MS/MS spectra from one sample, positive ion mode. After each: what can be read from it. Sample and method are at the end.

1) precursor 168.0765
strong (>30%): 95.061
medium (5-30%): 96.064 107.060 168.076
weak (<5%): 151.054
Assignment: Ion C7H10N3O2+, likely [M+H]+ of C7H9N3O2; structure open. (p = 0.98). Retention 14 s.
Candidates for C7H9N3O2 [M+H]+, with the chance of each: 44% Spinacine, O=C(O)C1Cc2[nH]cnc2CN1; 4% 2-amino-3-pyridazin-4-ylpropanoic acid, NC(Cc1ccnnc1)C(=O)O; 52% other
Assigned peaks: 168.076 C7H10N3O2+ (precursor); 107.060 C6H7N2+ (loss of CH3NO2); 95.061 C5H7N2+ (loss of C2H3NO2)

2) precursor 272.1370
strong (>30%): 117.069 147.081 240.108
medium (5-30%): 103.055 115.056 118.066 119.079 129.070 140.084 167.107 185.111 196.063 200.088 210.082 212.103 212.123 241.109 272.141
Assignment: The ion is C15H18N3O2+. (p = 0.92). Retention 230 s.
Assigned peaks: 272.141 C15H18N3O2+ (precursor); 167.107 C10H15O2+; 147.081 C10H11O+; 129.070 C10H9+; 118.066 C8H8N+; 117.069 C9H9+

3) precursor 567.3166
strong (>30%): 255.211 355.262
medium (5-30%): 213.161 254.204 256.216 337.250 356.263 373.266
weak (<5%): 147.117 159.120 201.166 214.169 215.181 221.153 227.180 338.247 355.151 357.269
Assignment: The ion is C30H47O10+. Likely class: Steroids and steroid derivatives. (p = 1.00). Retention 292 s.
Assigned peaks: 355.262 C24H35O2+; 337.250 C24H33O+; 255.211 C19H27+; 254.204 C19H26+•; 227.180 C17H23+; 147.117 C11H15+

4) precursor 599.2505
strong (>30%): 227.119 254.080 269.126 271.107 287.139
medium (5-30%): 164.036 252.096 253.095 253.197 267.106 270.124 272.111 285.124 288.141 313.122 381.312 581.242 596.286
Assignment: Ion C33H35N4O7+, likely [M+H]+ of C33H34N4O7; structure open. Likely class: Tetrapyrroles and derivatives. (p = 0.94). Retention 302 s.
Candidates for C33H34N4O7 [M+H]+, with the chance of each: 45% C=CC1=C(C)C(=Cc2[nH]c(C(=O)c3[nH]c(C=C4NC(=O)C(C)=C4C=C)c(C)c3CCC(=O)O)c(CCC(=O)O)c2C)NC1=O; 55% other
Assigned peaks: 581.242 C33H33N4O6+ (loss of H2O); 313.122 C22H17O2+; 287.139 C16H19N2O3+; 285.124 C16H17N2O3+; 271.107 C15H15N2O3+; 270.124 C15H16N3O2+; 254.080 C15H12NO3+; 253.095 C15H13N2O2+; 252.096 C11H14N3O4+

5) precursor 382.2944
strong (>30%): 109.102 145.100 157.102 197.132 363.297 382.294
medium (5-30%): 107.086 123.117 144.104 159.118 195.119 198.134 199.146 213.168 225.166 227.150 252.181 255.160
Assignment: The ion is C22H40NO4+. (p = 0.97). Retention 308 s.
Candidates for C22H36O4 [M+NH4]+, with the chance of each: 7% Ciprostene (calcium salt), CCCCCC(O)C=CC1C(O)CC2(C)CC(=CCCCC(=O)O)CC12; 5% CC(=O)OC1CC(C)(C)C2CC(O)C3C(CCC4(C)C(CO)C34)C2(C)C1; 4% CC(=O)OCC1(C)CCCC2(C)C1CCC13CC(C)(O)C(CCC21)C3O; 84% other
Assigned peaks: 382.294 C22H40NO4+ (precursor); 255.160 C14H23O4+; 197.132 C15H17+; 159.118 C12H15+; 157.102 C12H13+; 123.117 C9H15+; 109.102 C8H13+; 107.086 C8H11+

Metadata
Source given for the study: animalia
Instrument: maXis
Preparation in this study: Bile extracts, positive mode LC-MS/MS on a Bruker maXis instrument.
Method: positive mode LC-MS/MS, maXis
Material: bile
Project: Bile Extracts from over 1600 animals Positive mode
